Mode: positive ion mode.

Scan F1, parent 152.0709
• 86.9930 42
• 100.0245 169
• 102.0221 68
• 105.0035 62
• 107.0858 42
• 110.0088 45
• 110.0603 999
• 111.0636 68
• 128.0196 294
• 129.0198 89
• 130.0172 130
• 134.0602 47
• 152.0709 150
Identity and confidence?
[M+H]+ of C8H9NO2: Acetaminophen, CC(=O)Nc1ccc(O)cc1. Likely class: Phenols. Estimated probability 0.92. RT 1.6 min.
Annotated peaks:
- 152.0709 = C8H10NO2+ (precursor)
- 134.0602 = C8H8NO+ (loss of H2O)
- 110.0603 = C6H8NO+ (loss of C2H2O)
Candidates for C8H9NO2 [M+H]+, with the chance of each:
- Acetaminophen, CC(=O)Nc1ccc(O)cc1 92%
- none of these 8%

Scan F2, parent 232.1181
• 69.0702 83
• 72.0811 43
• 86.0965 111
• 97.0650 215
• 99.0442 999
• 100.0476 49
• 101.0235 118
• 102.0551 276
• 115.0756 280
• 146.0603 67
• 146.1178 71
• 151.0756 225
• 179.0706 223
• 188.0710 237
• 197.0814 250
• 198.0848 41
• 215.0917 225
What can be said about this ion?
The ion is C10H18NO5+. Estimated probability 1.00. RT 1.6 min.
Annotated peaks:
- 215.0917 = C10H15O5+ (loss of NH3)
- 197.0814 = C10H13O4+ (loss of H2O + NH3)
- 179.0706 = C10H11O3+ (loss of 2 H2O + NH3)
- 151.0756 = C9H11O2+ (loss of CH7NO3)
- 115.0756 = C6H11O2+ (loss of C4H7NO3)
- 101.0235 = C4H5O3+ (loss of C6H13NO2)
- 99.0442 = C5H7O2+ (loss of C5H11NO3)
- 97.0650 = C6H9O+ (loss of C4H9NO4)
- 69.0702 = C5H9+ (loss of C5H9NO5)

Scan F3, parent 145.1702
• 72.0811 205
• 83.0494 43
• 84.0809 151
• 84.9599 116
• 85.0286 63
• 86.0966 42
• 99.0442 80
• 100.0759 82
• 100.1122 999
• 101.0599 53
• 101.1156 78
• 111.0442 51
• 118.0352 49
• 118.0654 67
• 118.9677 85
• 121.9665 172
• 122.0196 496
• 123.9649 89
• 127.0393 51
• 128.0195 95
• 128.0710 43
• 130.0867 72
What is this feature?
C8H21N2+; most likely C8H20N2 as [M+H]+. No structure assigned. Likely class: Organonitrogen compounds. Estimated probability 0.91. RT 1.6 min.
Annotated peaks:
- 100.1122 = C6H14N+ (loss of C2H7N)
- 86.0966 = C5H12N+ (loss of C3H9N)
- 72.0811 = C4H10N+ (loss of C4H11N)

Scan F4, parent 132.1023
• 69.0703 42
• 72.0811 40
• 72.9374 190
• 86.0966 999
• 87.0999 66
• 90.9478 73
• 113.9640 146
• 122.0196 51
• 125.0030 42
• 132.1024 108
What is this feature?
C6H14NO2+; most likely C6H13NO2 as [M+H]+. No structure assigned. Likely class: Carboxylic acids and derivatives. Estimated probability 0.99. RT 1.7 min.
Annotated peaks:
- 132.1024 = C6H14NO2+ (precursor)
- 86.0966 = C5H12N+ (loss of CH2O2)
- 72.0811 = C4H10N+ (loss of C2H4O2)
- 69.0703 = C5H9+ (loss of CH5NO2)
Candidates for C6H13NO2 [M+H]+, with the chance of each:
- Leucine, CC(C)CC(N)C(=O)O 29%
- Isoleucine, CCC(C)C(N)C(=O)O 12%
- Norleucine, CCCCC(N)C(=O)O 5%
- none of these 54%

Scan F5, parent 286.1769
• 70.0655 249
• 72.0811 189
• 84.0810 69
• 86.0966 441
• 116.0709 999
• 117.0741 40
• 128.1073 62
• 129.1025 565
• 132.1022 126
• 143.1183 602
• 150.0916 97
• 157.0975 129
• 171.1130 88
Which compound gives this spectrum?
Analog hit: Leucylproline | CC(C)CC(N)C(=O)N1CCCC1C(=O)O | [M+H]+ | delta +57.0215 | +C2H3NO. 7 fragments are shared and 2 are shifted. That gives C13H23N3O4 ([M+H]+). Treat the relationship as a lead only. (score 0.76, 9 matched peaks). RT 1.9 min.
Annotated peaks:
- 150.0916 = C9H12NO+ (loss of C4H12N2O3)
- 143.1183 = C7H15N2O+ (loss of C6H9NO3)
- 132.1022 = C6H14NO2+ (loss of C7H10N2O2)
- 129.1025 = C6H13N2O+ (loss of C7H11NO3)
- 116.0709 = C5H10NO2+ (loss of C8H14N2O2)
- 86.0966 = C5H12N+
- 84.0810 = C5H10N+
- 72.0811 = C4H10N+
- 70.0655 = C4H8N+

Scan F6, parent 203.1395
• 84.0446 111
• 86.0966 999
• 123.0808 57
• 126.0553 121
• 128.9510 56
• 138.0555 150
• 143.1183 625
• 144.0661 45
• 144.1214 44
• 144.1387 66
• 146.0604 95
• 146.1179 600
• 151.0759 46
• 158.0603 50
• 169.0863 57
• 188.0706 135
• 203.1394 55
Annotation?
C9H19N2O3+; most likely C9H18N2O3 as [M+H]+. No structure assigned. Likely class: Carboxylic acids and derivatives. Estimated probability 0.95. RT 2.0 min.
Annotated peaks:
- 203.1394 = C9H19N2O3+ (precursor)
- 146.1179 = C7H16NO2+ (loss of C2H3NO)
- 144.1387 = C8H18NO+ (loss of CHNO2)
- 144.0661 = C6H10NO3+ (loss of C3H9N)
- 143.1183 = C7H15N2O+ (loss of C2H4O2)
- 126.0553 = C6H8NO2+ (loss of C3H11NO)
- 123.0808 = C8H11O+ (loss of CH8N2O2)
- 86.0966 = C5H12N+ (loss of C4H7NO3)
- 84.0446 = C4H6NO+ (loss of C5H13NO2)
Candidates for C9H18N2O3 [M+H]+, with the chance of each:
- methyl (2S)-2-[(2-aminoacetyl)amino]-4-methylpentanoate, COC(=O)C(CC(C)C)NC(=O)CN 14%
- methyl (2S,3S)-2-[(2-aminoacetyl)amino]-3-methylpentanoate, CCC(C)C(NC(=O)CN)C(=O)OC 6%
- none of these 80%

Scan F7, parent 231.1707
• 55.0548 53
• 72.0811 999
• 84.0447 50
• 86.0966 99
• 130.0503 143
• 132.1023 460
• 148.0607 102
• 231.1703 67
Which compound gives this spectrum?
C11H23N2O3+; most likely C11H22N2O3 as [M+H]+. No structure assigned. Likely class: Carboxylic acids and derivatives. Estimated probability 0.95. RT 2.0 min.
Annotated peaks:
- 231.1703 = C11H23N2O3+ (precursor)
- 132.1023 = C6H14NO2+ (loss of C5H9NO)
- 130.0503 = C5H8NO3+ (loss of C6H15N)
- 86.0966 = C5H12N+ (loss of C6H11NO3)
- 84.0447 = C4H6NO+ (loss of C7H17NO2)
- 72.0811 = C4H10N+ (loss of C7H13NO3)
- 55.0548 = C4H7+ (loss of C7H16N2O3)
Candidates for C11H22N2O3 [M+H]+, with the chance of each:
- Valylleucine, CC(C)CC(NC(=O)C(N)C(C)C)C(=O)O 8%
- ValylIsoleucine, CCC(C)C(NC(=O)C(N)C(C)C)C(=O)O 5%
- none of these 87%

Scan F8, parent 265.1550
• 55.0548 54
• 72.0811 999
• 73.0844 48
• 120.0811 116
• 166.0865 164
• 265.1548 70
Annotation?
Valylphenylalanine, C14H20N2O3, [M+H]+, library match (level 2). SMILES CC(C)C(N)C(=O)NC(Cc1ccccc1)C(=O)O. (Carboxylic acids and derivatives). RT 2.0 min.
Annotated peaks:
- 265.1548 = C14H21N2O3+ (precursor)
- 166.0865 = C9H12NO2+ (piece *NC(Cc1ccccc1)C(=O)O)
- 120.0811 = C8H10N+ phenylalanine immonium
- 72.0811 = C4H10N+ valine immonium
- 55.0548 = C4H7+

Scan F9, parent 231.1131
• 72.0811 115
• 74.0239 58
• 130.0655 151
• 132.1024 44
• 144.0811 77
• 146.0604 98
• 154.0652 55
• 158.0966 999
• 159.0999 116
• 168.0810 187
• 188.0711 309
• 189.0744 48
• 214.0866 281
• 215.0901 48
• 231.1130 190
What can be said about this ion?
Level 2: Tetrahydroharman-3-carboxylic acid | C13H14N2O2 | [M+H]+ | CC1NC(C(=O)O)Cc2c1[nH]c1ccccc21. Class: Alkaloids and derivatives > Harmala alkaloids. RT 2.0 min.
Annotated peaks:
- 231.1130 = C13H15N2O2+ (precursor)
- 214.0866 = C13H12NO2+ (loss of NH3)
- 188.0711 = C11H10NO2+ (loss of C2H5N)
- 168.0810 = C12H10N+ (loss of CH5NO2)
- 158.0966 = C11H12N+ (loss of C2H3NO2)
- 154.0652 = C11H8N+ (loss of C2H7NO2)
- 146.0604 = C9H8NO+ (loss of C4H7NO)
- 144.0811 = C10H10N+ (loss of C3H5NO2)
- 130.0655 = C9H8N+ indolylmethyl (quinolinium)
- 74.0239 = C2H4NO2+ (loss of C11H11N)

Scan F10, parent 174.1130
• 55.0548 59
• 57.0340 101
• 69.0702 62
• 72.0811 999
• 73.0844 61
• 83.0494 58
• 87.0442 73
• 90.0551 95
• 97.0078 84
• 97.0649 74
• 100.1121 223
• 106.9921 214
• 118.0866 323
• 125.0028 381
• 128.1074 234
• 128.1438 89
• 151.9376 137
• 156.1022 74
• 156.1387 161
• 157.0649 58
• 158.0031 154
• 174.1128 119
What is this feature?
C8H16NO3+; most likely C8H15NO3 as [M+H]+. No structure assigned. Likely class: Carboxylic acids and derivatives. Estimated probability 0.95. RT 2.0 min.
Annotated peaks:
- 174.1128 = C8H16NO3+ (precursor)
- 156.1022 = C8H14NO2+ (loss of H2O)
- 128.1074 = C7H14NO+ (loss of CH2O2)
- 118.0866 = C5H12NO2+ (loss of C3H4O)
- 100.1121 = C6H14N+ (loss of C2H2O3)
- 97.0649 = C6H9O+ (loss of C2H7NO2)
- 90.0551 = C3H8NO2+ (loss of C5H8O)
- 87.0442 = C4H7O2+ (loss of C4H9NO)
- 83.0494 = C5H7O+ (loss of C3H9NO2)
- 72.0811 = C4H10N+ (loss of C4H6O3)
- 69.0702 = C5H9+ (loss of C3H7NO3)
- 57.0340 = C3H5O+ (loss of C5H11NO2)
- 55.0548 = C4H7+ (loss of C4H9NO3)
Candidates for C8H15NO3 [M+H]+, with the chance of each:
- 3-methyl-2-(propanoylamino)butanoic acid, CCC(=O)NC(C(=O)O)C(C)C 30%
- 2-(propanoylamino)pentanoic acid, CCCC(NC(=O)CC)C(=O)O 8%
- none of these 62%

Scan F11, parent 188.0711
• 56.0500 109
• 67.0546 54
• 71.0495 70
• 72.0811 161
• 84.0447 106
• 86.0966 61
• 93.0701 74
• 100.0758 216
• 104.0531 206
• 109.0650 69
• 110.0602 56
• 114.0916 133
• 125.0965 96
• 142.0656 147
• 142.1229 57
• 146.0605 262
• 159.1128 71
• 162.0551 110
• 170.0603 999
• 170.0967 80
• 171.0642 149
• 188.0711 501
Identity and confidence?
The ion is C11H10NO2+. May be an in-source fragment. Estimated probability 0.99. RT 2.1 min.
Annotated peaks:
- 188.0711 = C11H10NO2+ (precursor)
- 170.0603 = C11H8NO+ (loss of H2O)
- 162.0551 = C9H8NO2+ (loss of C2H2)
- 146.0605 = C9H8NO+ (loss of C2H2O)
- 142.0656 = C10H8N+ (loss of CH2O2)
- 84.0447 = C4H6NO+ (loss of C7H4O)
- 67.0546 = C5H7+ (loss of C6H3NO2)
- 56.0500 = C3H6N+ (loss of C8H4O2)

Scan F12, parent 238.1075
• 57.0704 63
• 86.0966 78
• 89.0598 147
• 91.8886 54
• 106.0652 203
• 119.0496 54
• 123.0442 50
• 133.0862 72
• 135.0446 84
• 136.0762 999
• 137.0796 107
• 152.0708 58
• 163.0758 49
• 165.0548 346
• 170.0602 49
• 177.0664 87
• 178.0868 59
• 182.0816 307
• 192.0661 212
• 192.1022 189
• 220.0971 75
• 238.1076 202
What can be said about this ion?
Level 3: C12H15NO4 | [M+H]+ | c1cc(O)ccc1CC(NC(=O)CC)C(=O)O or isomer. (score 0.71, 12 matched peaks). RT 2.1 min.
Annotated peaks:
- 238.1076 = C12H16NO4+ (precursor)
- 220.0971 = C12H14NO3+ (loss of H2O)
- 192.1022 = C11H14NO2+ (loss of CH2O2)
- 182.0816 = C9H12NO3+ (loss of C3H4O)
- 165.0548 = C9H9O3+ (loss of C3H7NO)
- 136.0762 = C8H10NO+ (loss of C4H6O3)
- 133.0862 = C6H13O3+ (loss of C6H3NO)
- 123.0442 = C7H7O2+ (loss of C5H9NO2)
- 119.0496 = C8H7O+ (loss of C4H9NO3)
- 89.0598 = C4H9O2+ (loss of C8H7NO2)
- 86.0966 = C5H12N+ (loss of C7H4O4)

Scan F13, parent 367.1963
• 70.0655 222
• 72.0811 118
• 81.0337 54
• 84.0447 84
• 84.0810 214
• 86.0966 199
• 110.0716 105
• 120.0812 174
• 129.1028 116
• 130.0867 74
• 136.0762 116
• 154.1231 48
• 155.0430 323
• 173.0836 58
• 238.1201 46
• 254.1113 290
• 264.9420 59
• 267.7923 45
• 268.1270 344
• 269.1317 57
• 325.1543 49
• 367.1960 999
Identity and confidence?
C15H28N4NaO5+; most likely C15H28N4O5 as [M+Na]+. No structure assigned. Estimated probability 0.94. RT 2.1 min.
Annotated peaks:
- 367.1960 = C15H28N4NaO5+ (precursor)
- 268.1270 = C10H19N3NaO4+ (loss of C5H9NO)
- 254.1113 = C9H17N3NaO4+ (loss of C6H11NO)
- 173.0836 = C11H11NO+•
- 155.0430 = C4H8N2NaO3+
- 154.1231 = C9H16NO+
- 136.0762 = C8H10NO+
- 130.0867 = C6H12NO2+
- 129.1028 = C6H13N2O+
- 120.0812 = C8H10N+
- 110.0716 = C5H8N3+
- 86.0966 = C5H12N+
- 84.0810 = C5H10N+
- 84.0447 = C4H6NO+
- 81.0337 = C5H5O+
- 72.0811 = C4H10N+
- 70.0655 = C4H8N+

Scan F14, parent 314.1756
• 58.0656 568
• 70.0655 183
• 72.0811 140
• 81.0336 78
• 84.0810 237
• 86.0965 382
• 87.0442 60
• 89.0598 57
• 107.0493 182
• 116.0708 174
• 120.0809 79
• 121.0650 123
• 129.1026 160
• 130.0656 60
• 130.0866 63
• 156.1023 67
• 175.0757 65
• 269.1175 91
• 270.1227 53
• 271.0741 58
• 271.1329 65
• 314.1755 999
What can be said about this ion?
Best ion formula, uncertain: C19H24NO3+. Estimated probability 0.74. RT 2.1 min.
Annotated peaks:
- 314.1755 = C19H24NO3+ (precursor)
- 271.1329 = C17H19O3+ (loss of C2H5N)
- 269.1175 = C17H17O3+ (loss of C2H7N)
- 175.0757 = C11H11O2+ (loss of C8H13NO)
- 156.1023 = C8H14NO2+ (loss of C11H10O)
- 130.0866 = C6H12NO2+ (loss of C13H12O)
- 130.0656 = C9H8N+ (loss of C10H16O3)
- 121.0650 = C8H9O+ (loss of C11H15NO2)
- 120.0809 = C8H10N+ (loss of C11H14O3)
- 116.0708 = C5H10NO2+ (loss of C14H14O)
- 107.0493 = C7H7O+
- 87.0442 = C4H7O2+
- 86.0965 = C5H12N+
- 84.0810 = C5H10N+
- 81.0336 = C5H5O+
- 72.0811 = C4H10N+
- 70.0655 = C4H8N+
- 58.0656 = C3H8N+

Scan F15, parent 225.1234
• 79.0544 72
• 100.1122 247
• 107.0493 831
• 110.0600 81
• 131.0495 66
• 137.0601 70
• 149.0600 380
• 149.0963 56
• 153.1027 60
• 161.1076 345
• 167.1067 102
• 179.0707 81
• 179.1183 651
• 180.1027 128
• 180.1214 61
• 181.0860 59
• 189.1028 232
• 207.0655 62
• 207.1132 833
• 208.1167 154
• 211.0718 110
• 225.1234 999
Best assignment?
The ion is C11H17N2O3+. Estimated probability 0.99. RT 2.1 min.
Annotated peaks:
- 225.1234 = C11H17N2O3+ (precursor)
- 207.1132 = C11H15N2O2+ (loss of H2O)
- 189.1028 = C11H13N2O+ (loss of 2 H2O)
- 181.0860 = C10H13O3+ (loss of CH4N2)
- 180.1027 = C10H14NO2+ (loss of CH3NO)
- 179.1183 = C10H15N2O+ (loss of CH2O2)
- 179.0707 = C10H11O3+ (loss of CH6N2)
- 167.1067 = C10H15O2+ (loss of CH2N2O)
- 161.1076 = C10H13N2+ (loss of CH2O2 + H2O)
- 153.1027 = C8H13N2O+ (loss of C3H4O2)
- 149.0963 = C10H13O+ (loss of CH4N2O2)
- 149.0600 = C9H9O2+ (loss of C2H8N2O)
- 137.0601 = C8H9O2+ (loss of C3H8N2O)
- 131.0495 = C9H7O+ (loss of C2H10N2O2)
- 110.0600 = C6H8NO+ (loss of C5H9NO2)
- 107.0493 = C7H7O+ (loss of C4H10N2O2)
- 100.1122 = C6H14N+ (loss of C5H3NO3)
- 79.0544 = C6H7+ (loss of C5H10N2O3)

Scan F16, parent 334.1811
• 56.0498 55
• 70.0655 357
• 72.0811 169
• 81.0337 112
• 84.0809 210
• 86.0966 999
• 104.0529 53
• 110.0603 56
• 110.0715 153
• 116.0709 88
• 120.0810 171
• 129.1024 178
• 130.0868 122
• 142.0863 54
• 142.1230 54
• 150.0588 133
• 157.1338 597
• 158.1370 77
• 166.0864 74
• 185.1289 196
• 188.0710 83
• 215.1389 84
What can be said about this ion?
C14H28N3O4S+; most likely C14H27N3O4S as [M+H]+. No structure assigned. Estimated probability 0.95. RT 2.2 min.
Annotated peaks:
- 215.1389 = C10H19N2O3+ (loss of C4H9NOS)
- 185.1289 = C9H17N2O2+ (loss of C5H11NO2S)
- 166.0864 = C9H12NO2+ (loss of C5H16N2O2S)
- 157.1338 = C8H17N2O+ (loss of C6H11NO3S)
- 150.0588 = C5H12NO2S+ (loss of C9H16N2O2)
- 142.1230 = C8H16NO+ (loss of C6H12N2O3S)
- 142.0863 = C7H12NO2+ (loss of C7H16N2O2S)
- 130.0868 = C6H12NO2+
- 129.1024 = C6H13N2O+
- 120.0810 = C8H10N+
- 116.0709 = C5H10NO2+
- 110.0715 = C5H8N3+
- 110.0603 = C6H8NO+
- 104.0529 = C4H10NS+
- 86.0966 = C5H12N+
- 84.0809 = C5H10N+
- 81.0337 = C5H5O+
- 72.0811 = C4H10N+
- 70.0655 = C4H8N+
- 56.0498 = C3H6N+
Candidates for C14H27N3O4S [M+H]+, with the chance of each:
- Ala-Ile-Met, CCC(C)C(NC(=O)C(C)N)C(=O)NC(CCSC)C(=O)O 30%
- Ala-Leu-Met, CSCCC(NC(=O)C(CC(C)C)NC(=O)C(C)N)C(=O)O 8%
- none of these 62%

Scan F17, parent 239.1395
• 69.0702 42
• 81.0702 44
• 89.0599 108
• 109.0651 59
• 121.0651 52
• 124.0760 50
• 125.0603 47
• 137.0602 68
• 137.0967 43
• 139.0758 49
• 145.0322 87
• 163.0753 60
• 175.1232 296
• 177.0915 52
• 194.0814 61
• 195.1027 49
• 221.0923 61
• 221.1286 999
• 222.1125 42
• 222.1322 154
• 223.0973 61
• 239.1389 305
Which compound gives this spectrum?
Best ion formula, uncertain: C12H19N2O3+. Estimated probability 0.79. RT 2.2 min.
Annotated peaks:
- 239.1389 = C12H19N2O3+ (precursor)
- 222.1125 = C12H16NO3+ (loss of NH3)
- 221.1286 = C12H17N2O2+ (loss of H2O)
- 195.1027 = C11H15O3+ (loss of CH4N2)
- 194.0814 = C10H12NO3+ (loss of C2H7N)
- 177.0915 = C11H13O2+ (loss of CH6N2O)
- 175.1232 = C11H15N2+ (loss of CH2O2 + H2O)
- 163.0753 = C10H11O2+ (loss of C2H8N2O)
- 139.0758 = C8H11O2+ (loss of C4H8N2O)
- 137.0967 = C9H13O+ (loss of C3H6N2O2)
- 137.0602 = C8H9O2+ (loss of C4H10N2O)
- 125.0603 = C7H9O2+ (loss of C5H10N2O)
- 124.0760 = C7H10NO+ (loss of C5H9NO2)
- 121.0651 = C8H9O+ (loss of C4H10N2O2)
- 109.0651 = C7H9O+ (loss of C5H10N2O2)
- 81.0702 = C6H9+ (loss of C6H10N2O3)
- 69.0702 = C5H9+ (loss of C7H10N2O3)

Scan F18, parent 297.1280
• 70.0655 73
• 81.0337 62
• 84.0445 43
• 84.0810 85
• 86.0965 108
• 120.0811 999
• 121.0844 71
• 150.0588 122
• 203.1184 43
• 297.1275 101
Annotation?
H-Phe-Met-OH, CSCCC(NC(=O)C(N)Cc1ccccc1)C(=O)O or a close isomer (C14H20N2O3S, [M+H]+). Likely class: Carboxylic acids and derivatives. Estimated probability 0.91. RT 2.2 min.
Annotated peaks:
- 297.1275 = C14H21N2O3S+ (precursor)
- 203.1184 = C12H15N2O+ (loss of C2H6O2S)
- 150.0588 = C5H12NO2S+ (loss of C9H9NO)
- 120.0811 = C8H10N+ (loss of C6H11NO3S)
- 86.0965 = C5H12N+
- 84.0810 = C5H10N+
- 84.0445 = C4H6NO+
- 81.0337 = C5H5O+
- 70.0655 = C4H8N+
Candidates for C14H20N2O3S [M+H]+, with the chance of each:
- H-Phe-Met-OH, CSCCC(NC(=O)C(N)Cc1ccccc1)C(=O)O 91%
- none of these 9%

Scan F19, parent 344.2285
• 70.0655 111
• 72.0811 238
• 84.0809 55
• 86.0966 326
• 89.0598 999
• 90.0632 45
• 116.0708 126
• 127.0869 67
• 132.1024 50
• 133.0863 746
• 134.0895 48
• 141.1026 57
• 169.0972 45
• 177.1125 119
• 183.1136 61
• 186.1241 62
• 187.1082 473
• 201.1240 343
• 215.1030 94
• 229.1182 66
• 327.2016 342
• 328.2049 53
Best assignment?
The ion is C14H34NO8+. Likely class: Organooxygen compounds. Estimated probability 1.00. RT 2.2 min.
Annotated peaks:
- 327.2016 = C14H31O8+ (loss of NH3)
- 177.1125 = C8H17O4+ (loss of C6H17NO4)
- 133.0863 = C6H13O3+
- 89.0598 = C4H9O2+

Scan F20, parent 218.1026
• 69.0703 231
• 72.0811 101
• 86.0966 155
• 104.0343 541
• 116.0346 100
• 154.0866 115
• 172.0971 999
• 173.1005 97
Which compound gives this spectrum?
C9H16NO5+; most likely C9H15NO5 as [M+H]+. No structure assigned. Likely class: Carboxylic acids and derivatives. Estimated probability 0.97. RT 2.2 min.
Annotated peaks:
- 172.0971 = C8H14NO3+ (loss of CH2O2)
- 154.0866 = C8H12NO2+ (loss of CH2O2 + H2O)
- 116.0346 = C4H6NO3+ (loss of C5H10O2)
- 104.0343 = C3H6NO3+ (loss of C6H10O2)
- 86.0966 = C5H12N+ (loss of C4H4O5)
- 72.0811 = C4H10N+ (loss of C5H6O5)
- 69.0703 = C5H9+ (loss of C4H7NO5)
Candidates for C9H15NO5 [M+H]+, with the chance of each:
- 2-[(2-carboxyacetyl)amino]-3-methylpentanoic acid, CCC(C)C(NC(=O)CC(=O)O)C(=O)O (in silico) 19%
- none of these 81%

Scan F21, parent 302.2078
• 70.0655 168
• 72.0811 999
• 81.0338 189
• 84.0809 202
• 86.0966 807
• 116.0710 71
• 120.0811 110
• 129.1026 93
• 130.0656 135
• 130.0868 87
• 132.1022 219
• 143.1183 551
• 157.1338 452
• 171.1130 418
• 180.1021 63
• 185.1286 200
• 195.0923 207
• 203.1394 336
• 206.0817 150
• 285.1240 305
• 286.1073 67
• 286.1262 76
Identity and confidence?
C14H28N3O4+; most likely C14H27N3O4 as [M+H]+. No structure assigned. Estimated probability 0.92. RT 2.2 min.
Annotated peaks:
- 203.1394 = C9H19N2O3+ (loss of C5H9NO)
- 185.1286 = C9H17N2O2+ (loss of C5H11NO2)
- 171.1130 = C8H15N2O2+ (loss of C6H13NO2)
- 157.1338 = C8H17N2O+ (loss of C6H11NO3)
- 143.1183 = C7H15N2O+ (loss of C7H13NO3)
- 132.1022 = C6H14NO2+ (loss of C8H14N2O2)
- 130.0868 = C6H12NO2+ (loss of C8H16N2O2)
- 130.0656 = C9H8N+ (loss of C5H20N2O4)
- 129.1026 = C6H13N2O+ (loss of C8H15NO3)
- 120.0811 = C8H10N+ (loss of C6H18N2O4)
- 116.0710 = C5H10NO2+ (loss of C9H18N2O2)
- 86.0966 = C5H12N+
- 84.0809 = C5H10N+
- 81.0338 = C5H5O+
- 72.0811 = C4H10N+
- 70.0655 = C4H8N+
Candidates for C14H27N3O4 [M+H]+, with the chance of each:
- Ala-Val-Ile, CCC(C)C(NC(=O)C(NC(=O)C(C)N)C(C)C)C(=O)O 16%
- Ala-Val-Leu, CC(C)CC(NC(=O)C(NC(=O)C(C)N)C(C)C)C(=O)O 12%
- none of these 72%

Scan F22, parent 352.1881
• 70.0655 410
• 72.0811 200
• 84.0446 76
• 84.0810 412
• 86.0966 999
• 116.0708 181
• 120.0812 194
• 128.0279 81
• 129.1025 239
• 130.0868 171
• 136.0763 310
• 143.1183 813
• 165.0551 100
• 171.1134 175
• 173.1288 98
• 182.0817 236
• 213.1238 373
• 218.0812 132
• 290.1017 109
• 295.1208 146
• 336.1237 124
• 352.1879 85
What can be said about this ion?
C17H26N3O5+; most likely C17H25N3O5 as [M+H]+. No structure assigned. Estimated probability 0.93. RT 2.2 min.
Annotated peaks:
- 352.1879 = C17H26N3O5+ (precursor)
- 218.0812 = C12H12NO3+ (loss of C5H14N2O2)
- 213.1238 = C10H17N2O3+ (loss of C7H9NO2)
- 182.0817 = C9H12NO3+ (loss of C8H14N2O2)
- 173.1288 = C8H17N2O2+ (loss of C9H9NO3)
- 171.1134 = C8H15N2O2+ (loss of C9H11NO3)
- 165.0551 = C9H9O3+ (loss of C8H17N3O2)
- 143.1183 = C7H15N2O+
- 136.0763 = C8H10NO+
- 130.0868 = C6H12NO2+
- 129.1025 = C6H13N2O+
- 120.0812 = C8H10N+
- 116.0708 = C5H10NO2+
- 86.0966 = C5H12N+
- 84.0810 = C5H10N+
- 84.0446 = C4H6NO+
- 72.0811 = C4H10N+
- 70.0655 = C4H8N+
Candidates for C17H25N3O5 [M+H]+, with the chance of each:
- Gly-Leu-Tyr, CC(C)CC(NC(=O)CN)C(=O)NC(Cc1ccc(O)cc1)C(=O)O 14%
- Gly-Ile-Tyr, CCC(C)C(NC(=O)CN)C(=O)NC(Cc1ccc(O)cc1)C(=O)O 5%
- none of these 81%

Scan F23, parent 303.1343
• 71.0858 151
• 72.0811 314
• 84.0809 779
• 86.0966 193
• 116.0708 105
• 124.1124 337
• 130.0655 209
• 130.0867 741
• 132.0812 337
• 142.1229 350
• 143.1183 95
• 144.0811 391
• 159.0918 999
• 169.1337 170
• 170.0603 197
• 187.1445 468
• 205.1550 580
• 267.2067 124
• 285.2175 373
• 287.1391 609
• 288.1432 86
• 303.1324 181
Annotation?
Best ion formula, uncertain: C16H19N2O4+. Estimated probability 0.77. RT 2.3 min.
Annotated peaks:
- 303.1324 = C16H19N2O4+ (precursor)
- 170.0603 = C11H8NO+ (loss of C5H11NO3)
- 159.0918 = C10H11N2+ (loss of C6H8O4)
- 144.0811 = C10H10N+ (loss of C6H9NO4)
- 132.0812 = C9H10N+ (loss of C7H9NO4)
- 130.0867 = C6H12NO2+ (loss of C10H7NO2)
- 130.0655 = C9H8N+ (loss of C7H11NO4)
- 124.1124 = C8H14N+ (loss of C8H5NO4)
- 116.0708 = C5H10NO2+ (loss of C11H9NO2)
- 86.0966 = C5H12N+
- 84.0809 = C5H10N+
- 72.0811 = C4H10N+
- 71.0858 = C5H11+

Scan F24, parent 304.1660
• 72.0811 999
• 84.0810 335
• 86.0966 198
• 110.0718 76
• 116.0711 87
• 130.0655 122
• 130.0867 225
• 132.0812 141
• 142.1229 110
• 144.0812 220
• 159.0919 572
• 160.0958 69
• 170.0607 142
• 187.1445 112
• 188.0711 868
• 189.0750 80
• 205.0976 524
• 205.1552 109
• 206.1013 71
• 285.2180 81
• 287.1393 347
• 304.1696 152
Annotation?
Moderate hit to Val-trp, NC(C(=O)NC(Cc1c[nH]c2ccccc12)C(=O)O)C(C)C; C16H21N3O3 as [M+H]+. The formula is firmer than the structure. Compound class: Carboxylic acids and derivatives. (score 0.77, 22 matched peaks). RT 2.3 min.
Annotated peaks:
- 304.1696 = C16H22N3O3+ (precursor)
- 287.1393 = C16H19N2O3+ (loss of NH3)
- 205.0976 = C11H13N2O2+ (loss of C5H9NO)
- 188.0711 = C11H10NO2+ (loss of C5H12N2O)
- 170.0607 = C11H8NO+ (loss of C5H14N2O2)
- 159.0919 = C10H11N2+ (loss of C6H11NO3)
- 144.0812 = C10H10N+ (loss of C6H12N2O3)
- 132.0812 = C9H10N+ (loss of C7H12N2O3)
- 130.0867 = C6H12NO2+ (loss of C10H10N2O)
- 130.0655 = C9H8N+ (loss of C7H14N2O3)
- 116.0711 = C5H10NO2+ (loss of C11H12N2O)
- 110.0718 = C5H8N3+ (loss of C11H14O3)
- 86.0966 = C5H12N+
- 84.0810 = C5H10N+
- 72.0811 = C4H10N+

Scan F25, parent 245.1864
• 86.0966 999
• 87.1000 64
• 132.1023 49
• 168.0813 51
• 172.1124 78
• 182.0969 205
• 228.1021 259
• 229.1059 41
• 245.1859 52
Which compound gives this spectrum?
C12H25N2O3+; most likely C12H24N2O3 as [M+H]+. No structure assigned. Likely class: Carboxylic acids and derivatives. Estimated probability 0.97. RT 2.3 min.
Annotated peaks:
- 245.1859 = C12H25N2O3+ (precursor)
- 132.1023 = C6H14NO2+ (loss of C6H11NO)
- 86.0966 = C5H12N+ (loss of C7H13NO3)
Candidates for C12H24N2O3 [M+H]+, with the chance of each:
- Leucylleucine, CC(C)CC(N)C(=O)NC(CC(C)C)C(=O)O 18%
- H-Leu-Ile-OH, CCC(C)C(NC(=O)C(N)CC(C)C)C(=O)O 6%
- Isoleucylisoleucine, CCC(C)C(N)C(=O)NC(C(=O)O)C(C)CC 4%
- none of these 72%

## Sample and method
Organism: Homo sapiens
Instrument: Q Exactive
Study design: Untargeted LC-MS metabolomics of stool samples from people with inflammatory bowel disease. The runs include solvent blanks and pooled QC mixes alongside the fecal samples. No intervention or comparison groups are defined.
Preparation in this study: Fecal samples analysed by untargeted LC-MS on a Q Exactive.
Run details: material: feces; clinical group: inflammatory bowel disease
Title: IBD Stool Samples Metabolomics
